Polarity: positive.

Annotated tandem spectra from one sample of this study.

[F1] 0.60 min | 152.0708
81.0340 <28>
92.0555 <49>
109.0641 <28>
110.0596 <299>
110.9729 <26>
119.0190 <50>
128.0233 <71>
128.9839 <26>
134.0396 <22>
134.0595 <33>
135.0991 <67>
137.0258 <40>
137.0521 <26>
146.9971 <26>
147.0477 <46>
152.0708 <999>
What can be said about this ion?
Ion C8H10NO2+, likely [M+H]+ of C8H9NO2; structure open.
Structure candidates for C8H9NO2 [M+H]+, most likely first: Acetaminophen, CC(=O)Nc1ccc(O)cc1 (43%) | N-[(E)-2-(furan-3-yl)ethenyl]acetamide, CC(=O)NC=Cc1ccoc1 (8%) | 3-Acetamidophenol, CC(=O)Nc1cccc(O)c1 (4%) | other (45%)
Peak formulas, by exact mass: 81.0340 = C5H5O+ (loss of C3H5NO) | 109.0641 = C7H9O+ (loss of HNCO) | 110.0596 = C6H8NO+ (loss of C2H2O) | 134.0595 = C8H8NO+ (loss of H2O) | 152.0708 = precursor

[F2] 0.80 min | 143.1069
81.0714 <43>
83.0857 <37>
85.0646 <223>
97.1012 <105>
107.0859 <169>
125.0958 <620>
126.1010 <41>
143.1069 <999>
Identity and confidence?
Ion C8H15O2+, likely [M+H]+ of C8H14O2; structure open.
Peak formulas, by exact mass: 83.0857 = C6H11+ (loss of C2H4O2) | 85.0646 = C5H9O+ (loss of C3H6O) | 97.1012 = C7H13+ (loss of CH2O2) | 107.0859 = C8H11+ (loss of 2 H2O) | 125.0958 = C8H13O+ (loss of H2O) | 143.1069 = precursor

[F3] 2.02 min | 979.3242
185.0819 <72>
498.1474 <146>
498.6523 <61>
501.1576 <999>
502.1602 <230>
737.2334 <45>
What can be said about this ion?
Ion formula C40H60NaO26+; adduct and structure open.

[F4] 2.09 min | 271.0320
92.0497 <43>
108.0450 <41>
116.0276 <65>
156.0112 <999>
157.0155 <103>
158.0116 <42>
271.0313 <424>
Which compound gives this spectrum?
C9H10N4O2S2, seen as [M+H]+. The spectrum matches sulfamethizole, Cc1nnc(NS(=O)(=O)c2ccc(N)cc2)s1 (MSI level 2).
Peak formulas, by exact mass: 92.0497 = C6H6N+ | 108.0450 = C6H6NO+ | 116.0276 = C3H6N3S+ | 156.0112 = C6H6NO2S+ | 271.0313 = precursor

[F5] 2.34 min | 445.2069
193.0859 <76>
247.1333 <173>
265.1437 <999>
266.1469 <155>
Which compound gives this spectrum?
C21H32O10, [M+H]+, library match (level 2). SMILES CC(C=CC1(O)C2(C)COC1(C)CC(OC1OC(CO)C(O)C(O)C1O)C2)=CC(=O)O Stereochemistry is not determined.
Peak formulas, by exact mass: 193.0859 = C11H13O3+ | 247.1333 = C15H19O3+ | 265.1437 = C15H21O4+

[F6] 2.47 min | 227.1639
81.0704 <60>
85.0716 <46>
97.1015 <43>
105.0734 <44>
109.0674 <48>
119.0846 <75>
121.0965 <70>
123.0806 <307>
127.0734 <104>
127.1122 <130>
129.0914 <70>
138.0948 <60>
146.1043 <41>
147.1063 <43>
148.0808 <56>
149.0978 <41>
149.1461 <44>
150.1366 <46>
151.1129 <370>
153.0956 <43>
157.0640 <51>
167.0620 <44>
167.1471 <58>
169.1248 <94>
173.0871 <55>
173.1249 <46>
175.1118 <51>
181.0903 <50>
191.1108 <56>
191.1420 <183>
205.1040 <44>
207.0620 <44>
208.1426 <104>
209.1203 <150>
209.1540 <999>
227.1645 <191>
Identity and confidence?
Ion formula C13H23O3+; adduct and structure open.
Peak formulas, by exact mass: 81.0704 = C6H9+ | 97.1015 = C7H13+ | 119.0846 = C9H11+ | 123.0806 = C8H11O+ | 127.1122 = C8H15O+ | 129.0914 = C7H13O2+ (loss of C6H10O) | 175.1118 = C12H15O+ (loss of CH8O2) | 191.1420 = C13H19O+ (loss of 2 H2O) | 209.1540 = C13H21O2+ (loss of H2O) | 227.1645 = precursor

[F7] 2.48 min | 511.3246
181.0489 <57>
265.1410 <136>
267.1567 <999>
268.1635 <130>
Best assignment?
Ion formula C26H48NaO8+; adduct and structure open.
Peak formulas, by exact mass: 181.0489 = C9H9O4+ | 265.1410 = C13H22NaO4+ | 267.1567 = C13H24NaO4+

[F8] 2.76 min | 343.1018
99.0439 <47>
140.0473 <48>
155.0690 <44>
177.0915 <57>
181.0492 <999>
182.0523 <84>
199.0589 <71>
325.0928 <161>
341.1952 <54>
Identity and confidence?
Ion formula C15H19O9+; adduct and structure open.
Peak formulas, by exact mass: 99.0439 = C5H7O2+ | 155.0690 = C8H11O3+ | 177.0915 = C11H13O2+ | 181.0492 = C9H9O4+ | 199.0589 = C9H11O5+

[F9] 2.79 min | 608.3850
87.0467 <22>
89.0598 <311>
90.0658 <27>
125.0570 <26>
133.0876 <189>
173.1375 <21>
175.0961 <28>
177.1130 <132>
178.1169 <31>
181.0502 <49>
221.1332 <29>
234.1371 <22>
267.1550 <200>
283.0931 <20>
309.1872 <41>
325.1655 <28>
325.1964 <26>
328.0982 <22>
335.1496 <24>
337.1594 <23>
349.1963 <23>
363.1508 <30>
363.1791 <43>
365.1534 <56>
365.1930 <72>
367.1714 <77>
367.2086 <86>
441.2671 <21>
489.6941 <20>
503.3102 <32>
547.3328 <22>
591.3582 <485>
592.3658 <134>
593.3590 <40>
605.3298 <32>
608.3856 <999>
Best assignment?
Ion formula C26H58NO14+; adduct and structure open. Likely class: Organooxygen compounds.
Peak formulas, by exact mass: 89.0598 = C4H9O2+ | 175.0961 = C8H15O4+ | 325.1655 = C17H25O6+ | 363.1508 = C12H27O12+ | 547.3328 = C24H51O13+ (loss of C2H7NO) | 591.3582 = C26H55O14+ (loss of NH3) | 608.3856 = precursor

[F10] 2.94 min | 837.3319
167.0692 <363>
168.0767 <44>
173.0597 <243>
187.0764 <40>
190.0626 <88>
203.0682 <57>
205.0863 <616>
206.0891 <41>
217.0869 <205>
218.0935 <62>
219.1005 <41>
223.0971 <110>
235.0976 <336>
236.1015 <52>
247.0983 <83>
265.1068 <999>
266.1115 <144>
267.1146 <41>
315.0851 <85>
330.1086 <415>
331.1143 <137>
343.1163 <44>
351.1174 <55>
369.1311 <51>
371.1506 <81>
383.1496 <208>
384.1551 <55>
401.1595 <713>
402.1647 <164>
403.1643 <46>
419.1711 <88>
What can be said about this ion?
Ion formula C44H53O16+; adduct and structure open.
Peak formulas, by exact mass: 167.0692 = C9H11O3+ | 173.0597 = C11H9O2+ | 205.0863 = C12H13O3+ | 219.1005 = C13H15O3+ | 223.0971 = C12H15O4+ | 265.1068 = C14H17O5+ | 315.0851 = C17H15O6+ | 330.1086 = C18H18O6+• | 343.1163 = C19H19O6+ | 351.1174 = C28H15+ | 369.1311 = C21H21O6+ | 383.1496 = C22H23O6+ | 401.1595 = C22H25O7+ | 419.1711 = C22H27O8+

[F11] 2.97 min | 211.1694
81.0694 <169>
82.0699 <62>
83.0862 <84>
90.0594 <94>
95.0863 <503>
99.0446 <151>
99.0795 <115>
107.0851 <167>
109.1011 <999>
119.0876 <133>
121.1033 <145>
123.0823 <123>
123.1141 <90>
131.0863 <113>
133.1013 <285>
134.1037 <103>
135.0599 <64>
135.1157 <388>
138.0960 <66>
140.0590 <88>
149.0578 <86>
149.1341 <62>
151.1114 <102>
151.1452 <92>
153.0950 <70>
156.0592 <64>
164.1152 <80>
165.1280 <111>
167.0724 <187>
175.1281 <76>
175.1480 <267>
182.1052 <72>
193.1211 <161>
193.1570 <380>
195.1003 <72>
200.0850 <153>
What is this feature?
Ion formula C13H23O2+; adduct and structure open. May be an in-source fragment.
Peak formulas, by exact mass: 81.0694 = C6H9+ | 83.0862 = C6H11+ | 95.0863 = C7H11+ | 99.0446 = C5H7O2+ | 99.0795 = C6H11O+ | 107.0851 = C8H11+ | 109.1011 = C8H13+ | 131.0863 = C10H11+ (loss of C3H12O2) | 133.1013 = C10H13+ (loss of C3H10O2) | 135.1157 = C10H15+ (loss of C3H8O2) | 151.1114 = C10H15O+ (loss of C3H8O) | 165.1280 = C11H17O+ (loss of C2H6O) | 175.1480 = C13H19+ (loss of 2 H2O)

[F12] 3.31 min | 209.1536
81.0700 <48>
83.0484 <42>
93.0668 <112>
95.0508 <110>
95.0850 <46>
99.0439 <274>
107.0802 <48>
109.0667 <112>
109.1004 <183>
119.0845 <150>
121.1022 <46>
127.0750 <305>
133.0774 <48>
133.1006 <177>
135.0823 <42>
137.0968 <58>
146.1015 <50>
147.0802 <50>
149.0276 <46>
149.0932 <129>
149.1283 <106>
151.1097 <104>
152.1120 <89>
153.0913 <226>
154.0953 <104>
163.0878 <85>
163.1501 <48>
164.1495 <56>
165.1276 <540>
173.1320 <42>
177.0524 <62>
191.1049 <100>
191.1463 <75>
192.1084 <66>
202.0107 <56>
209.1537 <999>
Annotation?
Ion formula C13H21O2+; adduct and structure open.
Structure candidates for C13H20O2 [M+H]+, most likely first: CC(=O)C=CC12OC1(C)CCCC2(C)C (32%) | CC1CC=C2C(C)(C)CC(=O)CC2(C)O1 (5%) | other (63%)
Peak formulas, by exact mass: 81.0700 = C6H9+ | 83.0484 = C5H7O+ | 95.0850 = C7H11+ | 99.0439 = C5H7O2+ | 109.1004 = C8H13+ | 119.0845 = C9H11+ (loss of C4H10O2) | 127.0750 = C7H11O2+ (loss of C6H10) | 133.1006 = C10H13+ (loss of C3H8O2) | 137.0968 = C9H13O+ (loss of C4H8O) | 147.0802 = C10H11O+ (loss of C3H10O) | 153.0913 = C9H13O2+ (loss of C4H8) | 165.1276 = C11H17O+ (loss of C2H4O) | 173.1320 = C13H17+ (loss of 2 H2O) | 209.1537 = precursor

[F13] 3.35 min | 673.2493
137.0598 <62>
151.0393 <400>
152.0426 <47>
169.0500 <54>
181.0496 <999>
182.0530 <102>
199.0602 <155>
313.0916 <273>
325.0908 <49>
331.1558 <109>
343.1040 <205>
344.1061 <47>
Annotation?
Ion C34H41O14+, likely [M+H]+ of C34H40O14; structure open.
Peak formulas, by exact mass: 137.0598 = C8H9O2+ | 151.0393 = C8H7O3+ | 169.0500 = C8H9O4+ | 181.0496 = C9H9O4+ | 199.0602 = C9H11O5+ | 313.0916 = C14H17O8+ | 325.0908 = C15H17O8+

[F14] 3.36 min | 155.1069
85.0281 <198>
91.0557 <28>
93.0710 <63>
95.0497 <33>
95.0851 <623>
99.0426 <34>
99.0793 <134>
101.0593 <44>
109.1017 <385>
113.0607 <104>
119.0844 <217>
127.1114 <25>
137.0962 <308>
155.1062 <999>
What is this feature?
Ion C9H15O2+, likely [M+H]+ of C9H14O2; structure open.
Structure candidates for C9H14O2 [M+H]+, most likely first: 5-pent-1-enyloxolan-2-one, CCCC=CC1CCC(=O)O1 (7%) | 5-(3-methylbut-1-enyl)oxolan-2-one, CC(C)C=CC1CCC(=O)O1 (4%) | other (89%)
Peak formulas, by exact mass: 85.0281 = C4H5O2+ (loss of C5H10) | 95.0497 = C6H7O+ (loss of C3H8O) | 95.0851 = C7H11+ (loss of C2H4O2) | 99.0793 = C6H11O+ (loss of C3H4O) | 101.0593 = C5H9O2+ (loss of C4H6) | 109.1017 = C8H13+ (loss of CH2O2) | 119.0844 = C9H11+ (loss of 2 H2O) | 127.1114 = C8H15O+ (loss of CO) | 137.0962 = C9H13O+ (loss of H2O) | 155.1062 = precursor

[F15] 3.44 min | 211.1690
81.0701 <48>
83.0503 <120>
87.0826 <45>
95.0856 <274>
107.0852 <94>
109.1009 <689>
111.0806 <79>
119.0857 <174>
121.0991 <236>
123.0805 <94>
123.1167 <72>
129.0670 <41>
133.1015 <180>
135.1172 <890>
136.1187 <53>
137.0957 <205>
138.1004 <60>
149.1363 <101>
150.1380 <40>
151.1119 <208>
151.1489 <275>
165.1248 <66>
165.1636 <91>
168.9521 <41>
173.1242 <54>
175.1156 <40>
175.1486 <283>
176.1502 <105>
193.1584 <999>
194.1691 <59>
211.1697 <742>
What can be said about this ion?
Ion formula C13H23O2+; adduct and structure open.
Peak formulas, by exact mass: 81.0701 = C6H9+ | 95.0856 = C7H11+ | 107.0852 = C8H11+ | 109.1009 = C8H13+ | 111.0806 = C7H11O+ | 123.0805 = C8H11O+ (loss of C5H12O) | 123.1167 = C9H15+ (loss of C4H8O2) | 133.1015 = C10H13+ (loss of C3H10O2) | 135.1172 = C10H15+ (loss of C3H8O2) | 137.0957 = C9H13O+ (loss of C4H10O) | 151.1119 = C10H15O+ (loss of C3H8O) | 165.1636 = C12H21+ (loss of CH2O2) | 175.1486 = C13H19+ (loss of 2 H2O) | 193.1584 = C13H21O+ (loss of H2O) | 211.1697 = precursor

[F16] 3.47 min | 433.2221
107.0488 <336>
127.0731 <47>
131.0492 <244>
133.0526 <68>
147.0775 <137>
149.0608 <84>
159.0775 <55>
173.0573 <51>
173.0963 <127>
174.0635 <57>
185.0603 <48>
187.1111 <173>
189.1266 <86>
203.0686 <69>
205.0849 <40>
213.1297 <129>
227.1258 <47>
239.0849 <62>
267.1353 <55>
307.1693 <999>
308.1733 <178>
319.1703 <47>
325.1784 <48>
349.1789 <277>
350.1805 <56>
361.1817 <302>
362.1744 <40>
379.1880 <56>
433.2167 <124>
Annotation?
Ion C24H33O7+, likely [M+H]+ of C24H32O7; structure open.
Peak formulas, by exact mass: 107.0488 = C7H7O+ | 131.0492 = C9H7O+ | 173.0963 = C12H13O+ | 185.0603 = C12H9O2+ | 187.1111 = C13H15O+ | 189.1266 = C13H17O+ | 205.0849 = C12H13O3+ | 307.1693 = C21H23O2+ | 325.1784 = C21H25O3+ | 349.1789 = C23H25O3+ (loss of CH8O4) | 379.1880 = C24H27O4+ (loss of 3 H2O) | 433.2167 = precursor

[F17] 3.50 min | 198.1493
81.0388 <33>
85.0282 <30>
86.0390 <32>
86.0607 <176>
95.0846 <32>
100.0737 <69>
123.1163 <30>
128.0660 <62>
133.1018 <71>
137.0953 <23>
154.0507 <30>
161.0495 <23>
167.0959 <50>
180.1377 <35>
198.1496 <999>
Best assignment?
Ion formula C11H20NO2+; adduct and structure open.
Peak formulas, by exact mass: 85.0282 = C4H5O2+ | 86.0607 = C4H8NO+ | 95.0846 = C7H11+ | 123.1163 = C9H15+ (loss of C2H5NO2) | 133.1018 = C10H13+ (loss of CH7NO2) | 137.0953 = C9H13O+ (loss of C2H7NO) | 180.1377 = C11H18NO+ (loss of H2O) | 198.1496 = precursor

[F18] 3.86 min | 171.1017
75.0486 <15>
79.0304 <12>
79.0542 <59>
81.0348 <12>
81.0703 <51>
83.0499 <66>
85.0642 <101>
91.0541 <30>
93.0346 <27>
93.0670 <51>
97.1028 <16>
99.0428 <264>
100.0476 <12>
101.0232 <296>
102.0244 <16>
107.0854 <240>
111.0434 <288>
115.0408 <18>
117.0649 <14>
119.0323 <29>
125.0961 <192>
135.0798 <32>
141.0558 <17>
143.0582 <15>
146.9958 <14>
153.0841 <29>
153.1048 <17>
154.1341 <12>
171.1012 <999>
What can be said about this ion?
Ion C9H15O3+, likely [M+H]+ of C9H14O3; structure open.
Peak formulas, by exact mass: 79.0542 = C6H7+ (loss of C3H8O3) | 81.0703 = C6H9+ (loss of C3H6O3) | 83.0499 = C5H7O+ (loss of C4H8O2) | 85.0642 = C5H9O+ (loss of C4H6O2) | 91.0541 = C7H7+ (loss of C2H8O3) | 101.0232 = C4H5O3+ (loss of C5H10) | 107.0854 = C8H11+ (loss of CH2O2 + H2O) | 111.0434 = C6H7O2+ (loss of C3H8O) | 125.0961 = C8H13O+ (loss of CH2O2) | 135.0798 = C9H11O+ (loss of 2 H2O) | 171.1012 = precursor
